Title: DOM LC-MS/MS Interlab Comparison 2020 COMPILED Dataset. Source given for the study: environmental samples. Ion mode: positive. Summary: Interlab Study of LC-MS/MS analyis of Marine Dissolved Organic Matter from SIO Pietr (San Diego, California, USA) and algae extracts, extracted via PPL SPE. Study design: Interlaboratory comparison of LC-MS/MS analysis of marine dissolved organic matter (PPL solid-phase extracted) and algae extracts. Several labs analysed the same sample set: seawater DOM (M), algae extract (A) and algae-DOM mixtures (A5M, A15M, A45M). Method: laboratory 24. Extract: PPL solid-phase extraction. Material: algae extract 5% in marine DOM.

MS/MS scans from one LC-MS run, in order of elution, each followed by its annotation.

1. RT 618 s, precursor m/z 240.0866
59.049/0.30 [C3H7O+ (loss of C8H7NO4)] 103.075/0.74 [C5H11O2+ (loss of C6H3NO3)] 133.086/0.03 147.102/0.18 166.086/0.03 180.066/0.05 [C9H10NO3+ (loss of C2H4O2)] 180.102/0.03 208.061/0.46 [C10H10NO4+ (loss of CH4O)] 208.097/0.04 222.075/0.05 222.112/0.04 223.154/0.18 240.087/1.00 [C11H14NO5+ (precursor)]
Assignment: The ion is C11H14NO5+. Confidence 0.99.

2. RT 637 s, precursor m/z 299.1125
81.070/0.26 [C6H9+] 95.085/0.31 [C7H11+] 107.085/0.32 [C8H11+ (loss of C6H8O7)] 119.086/0.34 [C9H11+ (loss of C5H8O7)] 121.065/0.29 [C8H9O+ (loss of C6H10O6)] 121.101/0.29 [C9H13+ (loss of C5H6O7)] 149.096/0.30 [C10H13O+ (loss of C4H6O6)] 151.075/0.32 [C9H11O2+ (loss of C5H8O5)] 161.096/0.26 [C11H13O+ (loss of C3H6O6)] 163.075/0.43 [C10H11O2+ (loss of C4H8O5)] 165.091/0.35 [C10H13O2+ (loss of C4H6O5)] 173.132/0.33 175.076/0.50 [C11H11O2+ (loss of C3H8O5)] 177.091/0.44 [C11H13O2+ (loss of C3H6O5)] 179.070/0.28 [C10H11O3+ (loss of C4H8O4)] 189.091/0.37 [C12H13O2+ (loss of C2H6O5)] 191.107/0.39 [C12H15O2+ (loss of C2H4O5)] 193.086/0.58 [C11H13O3+ (loss of C3H6O4)] 203.070/0.37 [C12H11O3+ (loss of C2H8O4)] 207.065/0.29 [C11H11O4+ (loss of C3H8O3)] 207.101/0.54 [C12H15O3+ (loss of C2H4O4)] 217.086/0.35 [C13H13O3+ (loss of CH6O4)] 217.122/0.28 221.081/0.68 [C12H13O4+ (loss of C2H6O3)] 235.097/0.89 [C13H15O4+ (loss of CH2O2 + H2O)] 235.133/0.27 239.092/0.37 [C12H15O5+ (loss of C2H4O2)] 249.076/0.31 [C13H13O5+ (loss of CH6O2)] 253.107/0.86 [C13H17O5+ (loss of CH2O2)] 263.092/0.60 [C14H15O5+ (loss of 2 H2O)] 263.126/0.39 267.086/0.28 [C13H15O6+ (loss of CH4O)] 281.102/1.00 [C14H17O6+ (loss of H2O)] 281.137/0.57 283.031/0.28 299.110/0.46 [C14H19O7+ (precursor)]
Assignment: Likely formula C14H18O7 ([M+H]+, ion C14H19O7+). Confidence 0.85.

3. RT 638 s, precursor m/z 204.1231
81.070/0.08 [C6H9+ (loss of C3H9NO4)] 95.049/0.08 95.086/0.07 123.080/0.60 127.075/0.21 [C7H11O2+ (loss of C2H7NO2)] 141.091/0.34 [C8H13O2+ (loss of CH5NO2)] 151.075/0.23 [C9H11O2+ (loss of 2 H2O + NH3)] 155.070/0.21 169.086/0.54 [C9H13O3+ (loss of H2O + NH3)] 187.097/1.00 [C9H15O4+ (loss of NH3)] 204.122/0.03 [C9H18NO4+ (precursor)]
Assignment: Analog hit: gamma-Octanolactone | CCCCC1CCC(=O)O1 | [M+NH4]+ | delta +43.9898 | +CO2. Ion C9H18NO4+, neutral C9H14O4. The formula is firmer than the structure.

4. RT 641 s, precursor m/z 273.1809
96.081/0.05 [C6H10N+ (loss of C7H15NO4)] 101.060/0.22 [C5H9O2+ (loss of C8H16N2O2)] 109.065/0.22 [C7H9O+ (loss of C6H16N2O3)] 111.044/0.24 [C6H7O2+ (loss of C7H18N2O2)] 114.091/1.00 [C6H12NO+ (loss of C7H13NO3)] 115.075/0.05 [C6H11O2+ (loss of C7H14N2O2)] 121.101/0.17 [C9H13+ (loss of C4H12N2O4)] 123.080/0.11 [C8H11O+ (loss of C5H14N2O3)] 123.117/0.05 [C9H15+ (loss of C4H10N2O4)] 127.075/0.29 [C7H11O2+ (loss of C6H14N2O2)] 128.071/0.04 [C6H10NO2+ (loss of C7H15NO2)] 129.055/0.04 [C6H9O3+ (loss of C7H16N2O)] 131.118/0.06 [C6H15N2O+ (loss of C7H10O3)] 139.112/0.23 [C9H15O+ (loss of C4H10N2O3)] 143.070/0.04 [C7H11O3+ (loss of C6H14N2O)] 149.096/0.04 157.122/0.07 [C9H17O2+ (loss of C4H8N2O2)] 167.070/0.06 167.107/0.19 [C10H15O2+ (loss of C3H10N2O2)] 169.086/0.92 [C9H13O3+ (loss of C4H12N2O)] 173.096/0.05 [C12H13O+ (loss of CH12N2O3)] 181.086/0.04 [C10H13O3+ (loss of C3H12N2O)] 185.117/0.10 [C10H17O3+ (loss of C3H8N2O)] 191.107/0.06 [C12H15O2+ (loss of CH10N2O2)] 195.065/0.05 206.118/0.05 [C12H16NO2+ (loss of CH9NO2)] 209.117/0.06 [C12H17O3+ (loss of CH8N2O)] 213.091/0.04 224.128/0.10 [C12H18NO3+ (loss of CH7NO)] 227.092/0.05 227.107/0.06 227.128/0.16 [C12H19O4+ (loss of CH6N2)] 237.112/0.06 241.155/0.34 [C12H21N2O3+ (loss of CH4O)] 255.124/0.06 273.181/0.31 [C13H25N2O4+ (precursor)]
Assignment: Likely formula C13H24N2O4 ([M+H]+, ion C13H25N2O4+). Class: Fatty Acyls. Confidence 0.96.

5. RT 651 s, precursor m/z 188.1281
69.070/0.04 [C5H9+ (loss of C4H9NO3)] 79.054/0.03 [C6H7+ (loss of C3H11NO3)] 83.086/0.07 [C6H11+ (loss of C3H7NO3)] 93.070/0.07 97.065/0.07 [C6H9O+ (loss of C3H9NO2)] 107.086/0.15 [C8H11+ (loss of CH7NO3)] 111.081/0.47 [C7H11O+ (loss of C2H7NO2)] 124.084/0.08 125.096/0.42 [C8H13O+ (loss of CH5NO2)] 128.071/0.04 [C6H10NO2+ (loss of C3H8O)] 128.079/0.07 135.081/0.10 [C9H11O+ (loss of 2 H2O + NH3)] 142.094/0.04 153.091/1.00 [C9H13O2+ (loss of H2O + NH3)] 156.102/0.03 170.089/0.03 171.102/0.62 [C9H15O3+ (loss of NH3)]
Assignment: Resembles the [M+NH4]+ spectrum of gamma-Octanolactone (CCCCC1CCC(=O)O1, m/z 160.1332); the precursor differs by +CO. So [M+NH4]+ of C9H14O3. The formula is firmer than the structure.

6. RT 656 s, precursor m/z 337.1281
157.101/0.27 [C12H13+ (loss of C5H8O7)] 159.081/0.27 [C11H11O+ (loss of C6H10O6)] 161.096/0.25 [C11H13O+ (loss of C6H8O6)] 173.096/0.29 [C12H13O+ (loss of C5H8O6)] 185.096/0.32 [C13H13O+ (loss of C4H8O6)] 189.091/0.28 [C12H13O2+ (loss of C5H8O5)] 199.076/0.26 [C13H11O2+ (loss of C4H10O5)] 199.112/0.25 [C14H15O+ (loss of C3H6O6)] 201.091/0.33 [C13H13O2+ (loss of C4H8O5)] 203.107/0.36 [C13H15O2+ (loss of C4H6O5)] 213.092/0.43 [C14H13O2+ (loss of C3H8O5)] 215.107/0.26 [C14H15O2+ (loss of C3H6O5)] 217.086/0.41 [C13H13O3+ (loss of C4H8O4)] 217.123/0.32 [C14H17O2+ (loss of C3H4O5)] 227.107/0.34 [C15H15O2+ (loss of C2H6O5)] 229.123/0.34 [C15H17O2+ (loss of C2H4O5)] 231.102/0.59 [C14H15O3+ (loss of C3H6O4)] 245.080/0.28 [C14H13O4+ (loss of C3H8O3)] 245.117/0.61 [C15H17O3+ (loss of C2H4O4)] 255.102/0.33 [C16H15O3+ (loss of CH6O4)] 259.095/0.33 263.128/0.26 [C15H19O4+ (loss of C2H2O3)] 273.112/1.00 [C16H17O4+ (loss of CH2O2 + H2O)] 273.148/0.28 277.107/0.27 [C15H17O5+ (loss of C2H4O2)] 277.122/0.36 291.085/0.46 291.120/0.77 292.118/0.25 301.107/0.62 [C17H17O5+ (loss of 2 H2O)] 301.142/0.31 305.115/0.62 319.118/0.83 [C17H19O6+ (loss of H2O)] 319.132/0.47 319.155/0.41 319.210/0.48
Assignment: The ion is C17H21O7+. Confidence 0.98.

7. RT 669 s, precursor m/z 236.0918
148.076/0.02 159.065/0.06 [C7H11O4+ (loss of C5H3N)] 176.071/0.05 [C10H10NO2+ (loss of C2H4O2)] 190.086/0.03 [C11H12NO2+ (loss of CH2O2)] 192.066/0.10 [C10H10NO3+ (loss of C2H4O)] 192.102/0.02 200.071/0.02 204.066/0.02 204.102/0.04 204.138/0.02 208.096/0.03 [C11H14NO3+ (loss of CO)] 215.976/0.02 218.046/0.04 218.081/0.62 [C12H12NO3+ (loss of H2O)] 218.117/0.03 236.092/1.00 [C12H14NO4+ (precursor)]
Assignment: The ion is C12H14NO4+. Confidence 1.00.

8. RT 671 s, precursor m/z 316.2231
72.081/0.43 [C4H10N+] 86.096/0.33 [C5H12N+] 143.118/0.88 [C7H15N2O+ (loss of C8H15NO3)] 146.118/1.00 [C7H16NO2+ (loss of C8H14N2O2)] 157.133/0.03 171.113/0.52 [C8H15N2O2+ (loss of C7H15NO2)] 217.155/0.17 [C10H21N2O3+ (loss of C5H9NO)] 221.080/0.04 253.107/0.05 274.107/0.03 281.102/0.07 281.138/0.03 284.112/0.04 298.071/0.05 298.128/0.04 299.113/0.08 316.227/0.12
Assignment: Likely formula C15H29N3O4 ([M+H]+, ion C15H30N3O4+). Confidence 0.93.

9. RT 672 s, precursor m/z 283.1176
121.065/0.27 [C8H9O+ (loss of C6H10O5)] 121.101/0.25 [C9H13+ (loss of C5H6O6)] 133.101/0.22 [C10H13+ (loss of C4H6O6)] 135.080/0.25 [C9H11O+ (loss of C5H8O5)] 149.096/0.69 [C10H13O+ (loss of C4H6O5)] 159.081/0.28 [C11H11O+ (loss of C3H8O5)] 163.076/0.33 [C10H11O2+ (loss of C4H8O4)] 167.070/0.23 [C9H11O3+ (loss of C5H8O3)] 173.096/0.21 [C12H13O+ (loss of C2H6O5)] 175.112/0.25 [C12H15O+ (loss of C2H4O5)] 177.055/0.26 [C10H9O3+ (loss of C4H10O3)] 177.091/0.61 [C11H13O2+ (loss of C3H6O4)] 187.075/0.22 [C12H11O2+ (loss of C2H8O4)] 191.070/0.34 [C11H11O3+ (loss of C3H8O3)] 191.107/0.64 [C12H15O2+ (loss of C2H4O4)] 195.101/0.22 [C11H15O3+ (loss of C3H4O3)] 201.091/0.23 [C13H13O2+ (loss of CH6O4)] 205.050/0.29 [C11H9O4+ (loss of C3H10O2)] 205.086/0.69 [C12H13O3+ (loss of C2H6O3)] 209.081/0.23 [C11H13O4+ (loss of C3H6O2)] 219.102/0.73 [C13H15O3+ (loss of CH2O2 + H2O)] 219.138/0.28 221.118/0.38 [C13H17O3+ (loss of CH2O3)] 223.097/0.36 [C12H15O4+ (loss of C2H4O2)] 233.081/0.21 [C13H13O4+ (loss of CH6O2)] 237.076/0.25 [C12H13O5+ (loss of C2H6O)] 237.112/0.75 [C13H17O4+ (loss of CH2O2)] 238.144/0.25 247.096/0.51 [C14H15O4+ (loss of 2 H2O)] 251.091/0.21 [C13H15O5+ (loss of CH4O)] 251.103/0.35 265.106/1.00 [C14H17O5+ (loss of H2O)] 265.120/0.21 265.143/0.24 266.139/0.21 283.117/0.85 [C14H19O6+ (precursor)]
Assignment: Formula C14H18O6 ([M+H]+), rings plus double bonds: 6. No structure assigned.

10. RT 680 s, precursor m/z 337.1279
159.081/0.24 [C11H11O+ (loss of C6H10O6)] 173.096/0.27 [C12H13O+ (loss of C5H8O6)] 177.091/0.24 [C11H13O2+ (loss of C6H8O5)] 185.096/0.28 [C13H13O+ (loss of C4H8O6)] 189.091/0.33 [C12H13O2+ (loss of C5H8O5)] 199.112/0.25 [C14H15O+ (loss of C3H6O6)] 201.091/0.28 [C13H13O2+ (loss of C4H8O5)] 203.070/0.33 [C12H11O3+ (loss of C5H10O4)] 203.107/0.35 [C13H15O2+ (loss of C4H6O5)] 213.091/0.28 [C14H13O2+ (loss of C3H8O5)] 215.107/0.24 [C14H15O2+ (loss of C3H6O5)] 217.086/0.32 [C13H13O3+ (loss of C4H8O4)] 217.122/0.25 [C14H17O2+ (loss of C3H4O5)] 227.107/0.42 [C15H15O2+ (loss of C2H6O5)] 229.122/0.31 [C15H17O2+ (loss of C2H4O5)] 231.102/0.52 [C14H15O3+ (loss of C3H6O4)] 245.081/0.30 [C14H13O4+ (loss of C3H8O3)] 245.117/0.51 [C15H17O3+ (loss of C2H4O4)] 255.102/0.31 [C16H15O3+ (loss of CH6O4)] 259.096/0.43 [C15H15O4+ (loss of C2H6O3)] 260.092/0.25 263.127/0.24 [C15H19O4+ (loss of C2H2O3)] 273.112/0.92 [C16H17O4+ (loss of CH2O2 + H2O)] 273.149/0.34 277.107/0.27 [C15H17O5+ (loss of C2H4O2)] 277.121/0.37 291.085/0.32 291.121/0.72 292.118/0.40 301.106/0.53 301.143/0.32 305.115/0.55 319.078/0.30 319.118/1.00 [C17H19O6+ (loss of H2O)] 319.133/0.28 319.155/0.43
Assignment: The ion is C17H21O7+. Confidence 0.99.

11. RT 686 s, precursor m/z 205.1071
67.054/0.03 85.065/0.16 [C5H9O+ (loss of C4H8O4)] 87.044/1.00 [C4H7O2+ (loss of C5H10O3)] 95.049/0.09 [C6H7O+ (loss of C3H10O4)] 105.034/0.03 113.060/0.07 [C6H9O2+ (loss of C3H8O3)] 123.044/0.46 [C7H7O2+ (loss of C2H10O3)] 127.075/0.49 [C7H11O2+ (loss of C2H6O3)] 131.086/0.04 137.096/0.03 141.055/0.07 [C7H9O3+ (loss of C2H8O2)] 145.101/0.04 149.024/0.13 155.070/0.21 [C8H11O3+ (loss of CH6O2)] 155.107/0.05 159.065/0.06 [C7H11O4+ (loss of C2H6O)] 159.081/0.04 159.116/0.03 173.081/0.36 [C8H13O4+ (loss of CH4O)] 177.091/0.04 187.096/0.09 [C9H15O4+ (loss of H2O)] 188.100/0.03
Assignment: Likely formula C9H16O5 ([M+H]+, ion C9H17O5+). Confidence 0.98.

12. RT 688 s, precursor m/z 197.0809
57.070/0.04 81.070/0.07 93.070/0.03 [C7H9+ (loss of C3H4O4)] 95.086/0.07 [C7H11+ (loss of C3H2O4)] 105.070/0.03 [C8H9+ (loss of C2H4O4)] 107.086/0.06 [C8H11+ (loss of C2H2O4)] 109.065/0.12 [C7H9O+ (loss of C3H4O3)] 109.101/0.07 [C8H13+ (loss of C2O4)] 119.086/0.03 [C9H11+ (loss of CH2O4)] 123.044/0.03 123.081/0.11 [C8H11O+ (loss of C2H2O3)] 123.117/0.04 133.065/0.03 133.101/0.05 135.117/0.03 137.060/1.00 [C8H9O2+ (loss of C2H4O2)] 137.096/0.09 139.075/0.05 [C8H11O2+ (loss of C2H2O2)] 141.091/0.05 [C8H13O2+ (loss of C2O2)] 151.076/0.21 [C9H11O2+ (loss of CH2O2)] 151.112/0.05 161.096/0.04 165.055/0.08 [C9H9O3+ (loss of CH4O)] 169.050/0.09 169.086/0.12 [C9H13O3+ (loss of CO)] 179.070/0.08 [C10H11O3+ (loss of H2O)] 179.107/0.15 197.081/0.16 [C10H13O4+ (precursor)]
Assignment: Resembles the [M+H-H2O]+ spectrum of Genipin (COC(=O)C1=COC(O)C2C(CO)=CCC12, m/z 209.0808); the precursor differs by -C. That gives C10H13O4+. The link is tentative.

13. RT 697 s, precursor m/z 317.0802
112.021/0.05 [C5H6NS+] 140.017/0.29 [C6H6NOS+ (loss of C6H11NO5)] 172.043/0.32 [C7H10NO2S+ (loss of C5H7NO4)] 175.075/0.03 193.086/0.03 200.038/1.00 [C8H10NO3S+ (loss of C4H7NO3)] 215.966/0.04 221.081/0.04 225.033/0.05 [C9H9N2O3S+ (loss of C3H8O3)] 228.033/0.26 [C9H10NO4S+ (loss of C3H7NO2)] 229.085/0.04 235.097/0.03 239.091/0.04 239.107/0.03 243.101/0.04 243.138/0.03 253.107/0.03 257.059/0.50 [C10H13N2O4S+ (loss of C2H4O2)] 271.095/0.04 271.132/0.04 285.054/0.16 [C11H13N2O5S+ (loss of CH4O)] 317.080/0.11 [C12H17N2O6S+ (precursor)]
Assignment: Likely formula C12H16N2O6S ([M+H]+, ion C12H17N2O6S+). Class: Carboxylic acids and derivatives. Confidence 0.95.
Candidates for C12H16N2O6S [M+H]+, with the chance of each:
COC(=O)CNC(=O)C1CSC2(C(=O)OC)CCC(=O)N12 (in silico) (11%)
other (89%)

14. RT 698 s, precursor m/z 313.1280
133.101/0.22 [C10H13+ (loss of C5H8O7)] 145.101/0.19 [C11H13+ (loss of C4H8O7)] 147.081/0.21 [C10H11O+ (loss of C5H10O6)] 151.075/0.19 [C9H11O2+ (loss of C6H10O5)] 161.096/0.31 [C11H13O+ (loss of C4H8O6)] 165.091/0.19 [C10H13O2+ (loss of C5H8O5)] 173.097/0.19 [C12H13O+ (loss of C3H8O6)] 175.075/0.30 [C11H11O2+ (loss of C4H10O5)] 177.091/0.26 [C11H13O2+ (loss of C4H8O5)] 189.091/0.49 [C12H13O2+ (loss of C3H8O5)] 191.107/0.21 [C12H15O2+ (loss of C3H6O5)] 193.086/0.38 [C11H13O3+ (loss of C4H8O4)] 203.070/0.23 [C12H11O3+ (loss of C3H10O4)] 203.107/0.36 [C13H15O2+ (loss of C2H6O5)] 205.086/0.18 [C12H13O3+ (loss of C3H8O4)] 205.122/0.26 [C13H17O2+ (loss of C2H4O5)] 207.066/0.24 [C11H11O4+ (loss of C4H10O3)] 207.102/0.39 [C12H15O3+ (loss of C3H6O4)] 217.086/0.41 [C13H13O3+ (loss of C2H8O4)] 221.081/0.29 [C12H13O4+ (loss of C3H8O3)] 221.117/0.41 [C13H17O3+ (loss of C2H4O4)] 231.101/0.35 [C14H15O3+ (loss of CH6O4)] 235.072/0.24 235.097/0.62 [C13H15O4+ (loss of C2H6O3)] 249.076/0.19 [C13H13O5+ (loss of C2H8O2)] 249.088/0.26 249.112/0.70 [C14H17O4+ (loss of CH2O2 + H2O)] 253.107/0.32 [C13H17O5+ (loss of C2H4O2)] 263.091/0.33 [C14H15O5+ (loss of CH6O2)] 267.086/0.22 [C13H15O6+ (loss of C2H6O)] 267.122/0.56 [C14H19O5+ (loss of CH2O2)] 277.107/0.73 [C15H17O5+ (loss of 2 H2O)] 281.102/0.19 [C14H17O6+ (loss of CH4O)] 295.079/0.26 295.117/1.00 [C15H19O6+ (loss of H2O)] 313.125/0.44 [C15H21O7+ (precursor)]
Assignment: Likely formula C15H20O7 ([M+H]+, ion C15H21O7+). Confidence 0.95.

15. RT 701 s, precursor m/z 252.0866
101.060/0.02 121.065/0.05 [C8H9O+ (loss of C4H5NO4)] 135.117/0.02 148.076/0.03 [C9H10NO+ (loss of C3H4O4)] 150.091/0.02 164.071/0.02 [C9H10NO2+ (loss of C3H4O3)] 164.107/0.02 [C10H14NO+ (loss of C2O4)] 164.143/0.02 174.055/0.02 [C10H8NO2+ (loss of C2H6O3)] 174.092/0.02 176.070/0.02 178.050/0.02 [C9H8NO3+ (loss of C3H6O2)] 178.086/0.02 192.066/0.07 [C10H10NO3+ (loss of C2H4O2)] 192.102/0.04 202.050/0.04 [C11H8NO3+ (loss of CH6O2)] 202.086/0.02 206.081/0.03 [C11H12NO3+ (loss of CH2O2)] 206.118/0.03 210.076/0.03 [C10H12NO4+ (loss of C2H2O)] 216.066/0.02 220.061/0.08 [C11H10NO4+ (loss of CH4O)] 220.080/0.03 220.097/0.09 224.092/0.02 234.076/0.51 [C12H12NO4+ (loss of H2O)] 234.112/0.09 234.149/0.02 252.087/1.00 [C12H14NO5+ (precursor)]
Assignment: The ion is C12H14NO5+. Confidence 1.00.

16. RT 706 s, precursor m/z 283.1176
119.086/0.21 [C9H11+ (loss of C5H8O6)] 121.065/0.24 [C8H9O+ (loss of C6H10O5)] 121.101/0.20 [C9H13+ (loss of C5H6O6)] 133.101/0.21 [C10H13+ (loss of C4H6O6)] 135.080/0.29 [C9H11O+ (loss of C5H8O5)] 139.075/0.22 [C8H11O2+ (loss of C6H8O4)] 149.096/0.58 [C10H13O+ (loss of C4H6O5)] 151.076/0.20 [C9H11O2+ (loss of C5H8O4)] 159.080/0.33 [C11H11O+ (loss of C3H8O5)] 161.096/0.26 [C11H13O+ (loss of C3H6O5)] 163.075/0.49 [C10H11O2+ (loss of C4H8O4)] 163.112/0.20 [C11H15O+ (loss of C3H4O5)] 173.096/0.23 [C12H13O+ (loss of C2H6O5)] 175.112/0.24 [C12H15O+ (loss of C2H4O5)] 177.091/0.80 [C11H13O2+ (loss of C3H6O4)] 181.086/0.29 [C10H13O3+ (loss of C4H6O3)] 187.075/0.20 [C12H11O2+ (loss of C2H8O4)] 191.070/0.41 [C11H11O3+ (loss of C3H8O3)] 191.107/0.52 [C12H15O2+ (loss of C2H4O4)] 195.102/0.24 [C11H15O3+ (loss of C3H4O3)] 205.042/0.68 205.086/0.82 [C12H13O3+ (loss of C2H6O3)] 209.081/0.28 [C11H13O4+ (loss of C3H6O2)] 209.117/0.20 [C12H17O3+ (loss of C2H2O3)] 219.102/0.99 [C13H15O3+ (loss of CH2O2 + H2O)] 223.097/0.47 [C12H15O4+ (loss of C2H4O2)] 233.037/0.24 233.081/0.37 [C13H13O4+ (loss of CH6O2)] 237.113/0.67 [C13H17O4+ (loss of CH2O2)] 247.097/0.37 [C14H15O4+ (loss of 2 H2O)] 247.133/0.29 251.091/0.44 [C13H15O5+ (loss of CH4O)] 251.103/0.21 265.107/1.00 [C14H17O5+ (loss of H2O)] 265.142/0.37 283.117/0.70 [C14H19O6+ (precursor)]
Assignment: The ion is C14H19O6+. Confidence 0.99.

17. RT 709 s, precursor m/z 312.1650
59.049/0.10 [C3H7O+] 103.075/0.04 [C5H11O2+] 117.055/1.00 [C5H9O3+ (loss of C7H17NO5)] 161.081/0.07 [C7H13O4+ (loss of C5H13NO4)] 220.096/0.03 223.117/0.03 266.137/0.04 268.072/0.04 277.108/0.04 280.081/0.06 280.118/0.07 294.096/0.06 294.133/0.12 295.117/0.04 295.138/0.05 312.162/0.04
Assignment: Likely formula C12H22O8 ([M+NH4]+, ion C12H26NO8+). Confidence 0.98.
Candidates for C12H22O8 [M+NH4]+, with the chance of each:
COC(=O)COCCOCCOCCOCC(=O)OC (9%)
CC(O)C(=O)OCCOCCOCCOC(=O)C(C)O (8%)
O=C(O)CCOCCOCCOCCOCCC(=O)O (6%)
COCC(=O)OCCOCCOCCOC(=O)COC (4%)
other (73%)

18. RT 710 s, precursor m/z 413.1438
201.091/0.34 [C13H13O2+] 205.086/0.38 [C12H13O3+] 213.091/0.34 [C14H13O2+] 217.086/0.36 [C13H13O3+ (loss of C6H12O7)] 217.123/0.38 [C14H17O2+ (loss of C5H8O8)] 229.086/0.49 [C14H13O3+ (loss of C5H12O7)] 243.102/0.50 [C15H15O3+ (loss of C4H10O7)] 245.117/0.40 [C15H17O3+ (loss of C4H8O7)] 247.097/0.37 [C14H15O4+ (loss of C5H10O6)] 257.081/0.36 261.112/0.34 [C15H17O4+ (loss of C4H8O6)] 271.096/0.68 [C16H15O4+ (loss of C3H10O6)] 275.091/0.40 [C15H15O5+ (loss of C4H10O5)] 285.113/0.49 [C17H17O4+ (loss of C2H8O6)] 289.107/0.64 [C16H17O5+ (loss of C3H8O5)] 299.092/0.38 [C17H15O5+ (loss of C2H10O5)] 303.087/0.37 [C16H15O6+ (loss of C3H10O4)] 303.122/0.62 307.118/0.36 [C16H19O6+ (loss of C3H6O4)] 313.107/0.41 [C18H17O5+ (loss of CH8O5)] 317.101/0.61 [C17H17O6+ (loss of C2H8O4)] 321.095/0.39 321.133/0.35 [C17H21O6+ (loss of C2H4O4)] 331.117/0.87 [C18H19O6+ (loss of CH6O4)] 331.154/0.39 335.112/0.85 [C17H19O7+ (loss of C2H6O3)] 345.097/0.44 [C18H17O7+ (loss of CH8O3)] 349.092/0.35 [C17H17O8+ (loss of C2H8O2)] 349.127/1.00 [C18H21O7+ (loss of CH2O2 + H2O)] 359.112/0.41 [C19H19O7+ (loss of 3 H2O)] 363.106/0.57 367.138/0.65 [C18H23O8+ (loss of CH2O2)] 377.123/0.79 [C19H21O8+ (loss of 2 H2O)] 377.161/0.44 395.134/0.93 [C19H23O9+ (loss of H2O)] 395.168/0.53
Assignment: Likely formula C19H24O10 ([M+H]+, ion C19H25O10+). Confidence 0.89.
